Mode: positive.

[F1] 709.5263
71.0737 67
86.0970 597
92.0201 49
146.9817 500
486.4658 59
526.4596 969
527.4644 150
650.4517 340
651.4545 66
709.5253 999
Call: Likely formula C38H75N2O6P ([M+Na]+, ion C38H75N2NaO6P+). Class: Sphingolipids. Estimated probability 0.99. Retention time: 10.0 min.

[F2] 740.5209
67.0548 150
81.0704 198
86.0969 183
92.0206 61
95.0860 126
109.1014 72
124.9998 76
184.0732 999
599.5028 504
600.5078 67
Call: Assigned ions: 184.0732 C5H15NO4P+, 81.0704 C6H9+. Composition C41H75NO8P+; not identified further. Estimated probability 1.00. Retention time: 13.1 min.

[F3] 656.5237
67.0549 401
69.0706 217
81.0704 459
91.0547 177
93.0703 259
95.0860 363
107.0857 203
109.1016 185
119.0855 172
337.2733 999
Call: Assigned ions: 81.0704 C6H9+, 67.0549 C5H7+. Lipid: DG 18:2_20:5 (C41H66O5, [M+NH4]+). Retention time: 14.3 min.

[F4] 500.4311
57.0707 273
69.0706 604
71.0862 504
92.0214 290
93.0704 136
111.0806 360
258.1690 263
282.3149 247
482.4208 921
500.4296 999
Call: Best ion formula, uncertain: C29H58NO5+. Estimated probability 0.78. Retention time: 9.9 min.

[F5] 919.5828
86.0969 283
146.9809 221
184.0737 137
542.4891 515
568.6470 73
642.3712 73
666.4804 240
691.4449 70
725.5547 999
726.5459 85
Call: No confident match or formula. Retention time: 13.5 min.

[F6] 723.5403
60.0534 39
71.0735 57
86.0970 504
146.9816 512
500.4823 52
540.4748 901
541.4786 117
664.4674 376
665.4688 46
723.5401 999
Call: Composition C39H77N2NaO6P+; not identified further. Estimated probability 0.99. Retention time: 11.1 min.

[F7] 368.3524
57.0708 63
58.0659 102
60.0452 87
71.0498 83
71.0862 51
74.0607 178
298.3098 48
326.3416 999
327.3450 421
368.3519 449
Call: Composition C23H46NO2+; not identified further. Estimated probability 0.97. Retention time: 9.4 min.

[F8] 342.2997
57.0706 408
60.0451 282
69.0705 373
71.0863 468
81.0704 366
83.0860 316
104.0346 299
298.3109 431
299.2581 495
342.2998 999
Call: Fragment formulas: 299.2581 C18H35O3+, 71.0863 C5H11+. Composition C20H40NO3+; not identified further. Estimated probability 0.96. Retention time: 8.3 min.

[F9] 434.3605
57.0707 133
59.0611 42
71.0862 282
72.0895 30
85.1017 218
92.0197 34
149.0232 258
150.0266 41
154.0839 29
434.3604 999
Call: Likely formula C25H49NO3 ([M+Na]+, ion C25H49NNaO3+). Class: Carboxylic acids and derivatives. Another ion of the same compound would help confirm this. Estimated probability 0.92. Retention time: 8.8 min.

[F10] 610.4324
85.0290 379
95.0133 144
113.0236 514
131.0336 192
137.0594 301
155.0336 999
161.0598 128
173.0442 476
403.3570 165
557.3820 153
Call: Fragment formulas: 173.0442 C7H9O5+, 155.0336 C7H7O4+, 137.0594 C8H9O2+, 131.0336 C5H7O4+, 113.0236 C5H5O3+, 85.0290 C4H5O2+. Likely formula C34H56O8 ([M+NH4]+, ion C34H60NO8+). Estimated probability 0.97. Retention time: 8.7 min.

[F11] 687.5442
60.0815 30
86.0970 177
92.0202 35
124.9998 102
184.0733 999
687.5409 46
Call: Lipid: SM 33:2;O2 (C38H75N2O6P, [M+H]+). Retention time: 11.0 min.

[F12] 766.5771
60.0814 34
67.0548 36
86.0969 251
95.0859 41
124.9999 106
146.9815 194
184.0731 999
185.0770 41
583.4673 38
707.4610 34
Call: Fragment formulas: 184.0731 C5H15NO4P+, 124.9999 C2H6O4P+, 95.0859 C7H11+, 86.0969 C5H12N+. Composition C44H81NO7P+; not identified further. Class: Glycerophospholipids. Estimated probability 0.99. Retention time: 12.9 min.

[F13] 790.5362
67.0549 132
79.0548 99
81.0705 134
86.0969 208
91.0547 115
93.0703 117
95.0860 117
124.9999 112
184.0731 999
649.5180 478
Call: Composition C45H77NO8P+; not identified further. Class: Glycerophospholipids. Estimated probability 1.00. Retention time: 13.9 min.

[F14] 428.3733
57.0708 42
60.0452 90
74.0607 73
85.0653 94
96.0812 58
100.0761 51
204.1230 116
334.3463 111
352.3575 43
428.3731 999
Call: Composition C25H50NO4+; not identified further. Estimated probability 0.95. Retention time: 11.2 min.

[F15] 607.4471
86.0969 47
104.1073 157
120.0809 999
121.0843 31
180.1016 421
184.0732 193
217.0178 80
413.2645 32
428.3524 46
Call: Likely formula C38H58N2O4 ([M+H]+, ion C38H59N2O4+). Estimated probability 0.97. Retention time: 10.4 min.
Candidates for C38H58N2O4 [M+H]+, with the chance of each: CCCCCCCCCCCCCCCCCCC(=O)NC(Cc1ccccc1)C(=O)NC(Cc1ccccc1)C(=O)OC (in silico), p=0.08; CCCCCCCCCCCCCCCCCCCC(=O)NC(Cc1ccccc1)C(=O)NC(Cc1ccccc1)C(=O)O (in silico), p=0.04; CCCCCC=CCC=CCC=CCC=CCCCCCC(=O)NC(CC(C)C)C(=O)NC(Cc1ccccc1)C(=O)OC (in silico), p=0.03; other, p=0.85

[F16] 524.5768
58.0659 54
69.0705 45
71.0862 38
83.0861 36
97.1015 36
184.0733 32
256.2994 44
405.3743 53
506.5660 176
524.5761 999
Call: Assigned ions: 506.5660 C35H72N+, 97.1015 C7H13+, 83.0861 C6H11+, 71.0862 C5H11+, 69.0705 C5H9+, 58.0659 C3H8N+. Likely formula C35H73NO ([M+H]+, ion C35H74NO+). Estimated probability 0.91. Retention time: 12.2 min.
Candidates for C35H73NO [M+H]+, with the chance of each: 18-(heptadecylamino)octadecan-7-ol, CCCCCCCCCCCCCCCCCNCCCCCCCCCCCC(O)CCCCCC, p=0.08; CCCCCCCCCCCCCCCCCNCC(O)CCCCCCCCCCCCCCCC (in silico), p=0.07; other, p=0.85

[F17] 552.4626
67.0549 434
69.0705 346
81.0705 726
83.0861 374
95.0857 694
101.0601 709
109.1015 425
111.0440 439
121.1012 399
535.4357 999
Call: Best ion formula, uncertain: C33H62NO5+. Estimated probability 0.53. Retention time: 8.8 min.

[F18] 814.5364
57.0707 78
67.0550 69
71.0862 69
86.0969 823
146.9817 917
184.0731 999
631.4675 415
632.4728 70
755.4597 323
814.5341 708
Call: Peaks explained: 146.9817 C2H5NaO4P+, 86.0969 C5H12N+, 57.0707 C4H9+. Composition C45H78NNaO8P+; not identified further. Class: Glycerophospholipids. Estimated probability 0.94. Retention time: 11.7 min.

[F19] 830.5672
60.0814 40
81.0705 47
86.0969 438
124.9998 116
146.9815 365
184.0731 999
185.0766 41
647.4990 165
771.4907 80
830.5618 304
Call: Main product ions: 146.9815 C2H5NaO4P+, 86.0969 C5H12N+, 81.0705 C6H9+. Composition C46H82NNaO8P+; not identified further. Estimated probability 0.92. Retention time: 14.3 min.

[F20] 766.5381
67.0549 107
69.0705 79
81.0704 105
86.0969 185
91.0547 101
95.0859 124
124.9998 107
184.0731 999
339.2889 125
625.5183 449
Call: Fragment formulas: 184.0731 C5H15NO4P+, 124.9998 C2H6O4P+, 95.0859 C7H11+, 86.0969 C5H12N+. Composition C43H77NO8P+; not identified further. Class: Glycerophospholipids. Estimated probability 0.98. Retention time: 14.3 min.

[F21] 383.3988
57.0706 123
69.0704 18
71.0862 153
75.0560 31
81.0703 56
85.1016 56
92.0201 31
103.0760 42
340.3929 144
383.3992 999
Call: Likely formula C24H50N2O ([M+H]+, ion C24H51N2O+). Estimated probability 0.92. Retention time: 13.1 min.
Candidates for C24H50N2O [M+H]+, with the chance of each: tricosylurea, CCCCCCCCCCCCCCCCCCCCCCCNC(N)=O, p=0.17; other, p=0.83

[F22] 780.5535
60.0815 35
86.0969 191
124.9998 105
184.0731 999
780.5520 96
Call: Likely formula C44H78NO8P ([M+H]+, ion C44H79NO8P+). Class: Glycerophospholipids. Estimated probability 0.99. Retention time: 11.8 min.

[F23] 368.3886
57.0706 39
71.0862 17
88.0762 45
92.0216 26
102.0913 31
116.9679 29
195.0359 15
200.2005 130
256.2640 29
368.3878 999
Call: Likely formula C24H49NO ([M+H]+, ion C24H50NO+). Estimated probability 0.96. Retention time: 9.9 min.
Candidates for C24H49NO [M+H]+, with the chance of each: N-dodecyldodecanamide, CCCCCCCCCCCCNC(=O)CCCCCCCCCCC, p=0.30; N-octylhexadecanamide, CCCCCCCCCCCCCCCC(=O)NCCCCCCCC, p=0.14; other, p=0.56

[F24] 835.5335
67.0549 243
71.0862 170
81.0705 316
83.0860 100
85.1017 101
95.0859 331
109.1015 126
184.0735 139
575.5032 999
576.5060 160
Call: [M+H]+ of PI 34:2, C43H79O13P. Estimated probability 0.96. Retention time: 11.4 min.

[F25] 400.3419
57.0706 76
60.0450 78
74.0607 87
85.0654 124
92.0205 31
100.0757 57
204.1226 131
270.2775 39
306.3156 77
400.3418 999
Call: Composition C23H46NO4+; not identified further. Estimated probability 0.94. Retention time: 8.8 min.

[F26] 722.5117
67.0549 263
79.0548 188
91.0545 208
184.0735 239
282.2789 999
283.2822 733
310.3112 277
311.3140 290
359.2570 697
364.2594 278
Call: Composition C41H73NO7P+; not identified further. Class: Glycerophospholipids. Estimated probability 1.00. Retention time: 14.0 min.

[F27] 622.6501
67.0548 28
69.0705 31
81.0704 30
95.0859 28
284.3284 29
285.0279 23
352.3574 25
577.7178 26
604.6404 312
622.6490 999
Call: Likely formula C41H83NO2 ([M+H]+, ion C41H84NO2+). Estimated probability 0.79. Retention time: 9.7 min.

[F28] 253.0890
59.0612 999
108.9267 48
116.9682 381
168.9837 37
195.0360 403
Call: Not annotated. Retention time: 10.1 min.

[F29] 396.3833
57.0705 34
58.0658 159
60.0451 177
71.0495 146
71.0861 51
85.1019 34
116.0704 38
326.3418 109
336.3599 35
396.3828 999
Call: Best ion formula, uncertain: C25H50NO2+. Estimated probability 0.85. Retention time: 11.9 min.

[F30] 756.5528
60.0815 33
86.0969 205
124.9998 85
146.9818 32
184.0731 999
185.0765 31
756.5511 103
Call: [M+H]+ of PC 34:3, C42H78NO8P. Estimated probability 0.98. Retention time: 13.5 min.

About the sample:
Species: Homo sapiens
Instrument: Q-Exactive MS
Study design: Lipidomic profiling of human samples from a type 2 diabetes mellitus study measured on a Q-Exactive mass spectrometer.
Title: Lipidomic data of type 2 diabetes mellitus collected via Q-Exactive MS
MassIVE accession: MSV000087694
